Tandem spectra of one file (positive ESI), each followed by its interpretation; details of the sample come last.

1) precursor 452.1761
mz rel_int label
57.0337 133 C3H5O+
73.0284 356 C3H5O2+
85.0283 434 C4H5O2+
97.0283 382 C5H5O2+
109.0284 306 C6H5O2+
115.0389 395 C5H7O3+
123.0439 146 C7H7O2+
127.0388 184 C6H7O3+
133.0494 378 C5H9O4+
139.0388 260 C7H7O3+
141.0545 999 C7H9O3+
145.0494 258 C6H9O4+
237.0753 155 C12H13O5+
271.1187 269
What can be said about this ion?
Ion C18H30NO12+, likely [M+NH4]+ of C18H26O12; structure open. (p = 0.96). Elutes at 0.5 min.

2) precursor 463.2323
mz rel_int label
107.0491 999 C7H7O+
131.0491 324 C9H7O+
133.0648 175 C9H9O+
145.0644 85 C10H9O+
147.0803 174 C10H11O+
159.0804 85 C11H11O+
173.0597 317 C11H9O2+
173.0959 147 C12H13O+
187.1117 298 C13H15O+
189.1272 143 C13H17O+
213.1273 119 C15H17O+
307.1691 330
349.1795 285 C23H25O3+
373.1797 111 C25H25O3+ (H10O5 lost)
Best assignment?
Ion C25H35O8+, likely [M+H]+ of C25H34O8; structure open. (p = 0.97). Elutes at 4.0 min.
Ranked candidates for C25H34O8 [M+H]+: OCC1OC(OC(CCCCc2ccc(O)cc2)CCc2ccc(O)cc2)C(O)C(O)C1O, p=0.10; something else, p=0.90

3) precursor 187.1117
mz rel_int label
81.0698 75 C6H9+
88.0215 57
95.0855 56 C7H11+ (C6H4O lost)
105.0335 104 C7H5O+ (C6H10 lost)
123.0803 189 C8H11O+ (C5H4 lost)
133.0647 47 C9H9O+ (C4H6 lost)
141.0909 69
145.0647 194 C10H9O+ (C3H6 lost)
151.0752 58
159.0802 60 C11H11O+ (C2H4 lost)
159.1167 40 C12H15+ (CO lost)
163.0275 53
169.0857 40
187.1116 999 precursor
Which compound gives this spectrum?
The ion is C13H15O+. (p = 0.93). Elutes at 3.6 min.

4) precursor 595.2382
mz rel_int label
97.0284 20
111.0440 36
125.0596 30
145.0860 20
151.0389 999 C8H7O3+
152.0423 41
169.0495 141 C8H9O4+
193.0859 43 C11H13O3+
217.1217 21
247.1326 48 C15H19O3+
265.1432 248 C15H21O4+
266.1461 21
295.0807 59 C14H15O7+
313.0913 105 C14H17O8+
What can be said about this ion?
Tentative composition C29H39O13+. (p = 0.81). Elutes at 3.8 min.

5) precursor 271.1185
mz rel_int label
57.0701 44 C4H9+
58.0654 110 C3H8N+
69.0700 68 C5H9+
81.0697 88 C6H9+
83.0854 51 C6H11+
95.0854 106 C7H11+
97.1011 53
99.0444 60 C5H7O2+
109.0648 44 C7H9O+
109.1012 79
123.1170 77
228.1133 51 C13H14N3O+ (HNCO lost)
253.1061 43
271.1182 999 precursor
What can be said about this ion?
C14H15N4O2+ fits the precursor and fragments; [M+H]+ of C14H14N4O2. Structure not assigned. Elutes at 1.4 min.

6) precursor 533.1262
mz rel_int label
85.0282 10 C4H5O2+
87.0439 5
89.0595 25 C4H9O2+
103.0388 28 C4H7O3+
133.0859 12 C6H13O3+
151.0387 15 C8H7O3+
167.0702 14 C9H11O3+
181.0492 35 C9H9O4+
209.1529 14 C13H21O2+
220.0337 6
221.0416 53 C9H10NaO5+
335.0735 193 C14H16NaO8+
336.0758 16
533.1252 999 precursor
Which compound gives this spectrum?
Ion C23H26NaO13+, likely [M+Na]+ of C23H26O13; structure open. Likely class: Tannins. (p = 0.95). Elutes at 3.1 min.
Ranked candidates for C23H26O13 [M+Na]+: COc1cc(C(=O)OCC2OC(Oc3c(OC)cc(C(=O)O)cc3OC)C(O)C(O)C2O)ccc1O (in silico), p=0.07; COc1cc(C(=O)O)ccc1OC1OC(COC(=O)c2cc(OC)c(O)c(OC)c2)C(O)C(O)C1O, p=0.05; COc1cc(C(=O)OCC2OC(OC(=O)c3cc(OC)c(O)c(OC)c3)C(O)C(O)C2O)ccc1O (in silico), p=0.05; something else, p=0.83

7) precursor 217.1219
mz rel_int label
55.0545 111 C4H7+
69.0335 137 C4H5O+
95.0491 103 C6H7O+
97.1011 216 C7H13+
107.0855 110 C8H11+
119.0855 151 C9H11+ (C5H6O2 lost)
123.0804 178 C8H11O+ (C6H6O lost)
125.0960 170
156.0929 110 C12H12+•
171.1167 301 C13H15+ (CH2O2 lost)
181.1008 102 C14H13+ (2 H2O lost)
189.1271 112 C13H17O+ (CO lost)
199.1117 999 C14H15O+ (H2O lost)
217.1226 563 precursor
Which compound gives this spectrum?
The ion is C14H17O2+. (p = 0.94). Elutes at 2.8 min.

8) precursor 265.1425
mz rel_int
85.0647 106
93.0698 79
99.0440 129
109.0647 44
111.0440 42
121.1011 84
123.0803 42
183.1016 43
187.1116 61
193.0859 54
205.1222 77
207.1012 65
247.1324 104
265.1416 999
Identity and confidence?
No confident match or formula. Elutes at 3.1 min.

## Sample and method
Source given for the study: built environment
Mass spectrometer: Q Exactive
Study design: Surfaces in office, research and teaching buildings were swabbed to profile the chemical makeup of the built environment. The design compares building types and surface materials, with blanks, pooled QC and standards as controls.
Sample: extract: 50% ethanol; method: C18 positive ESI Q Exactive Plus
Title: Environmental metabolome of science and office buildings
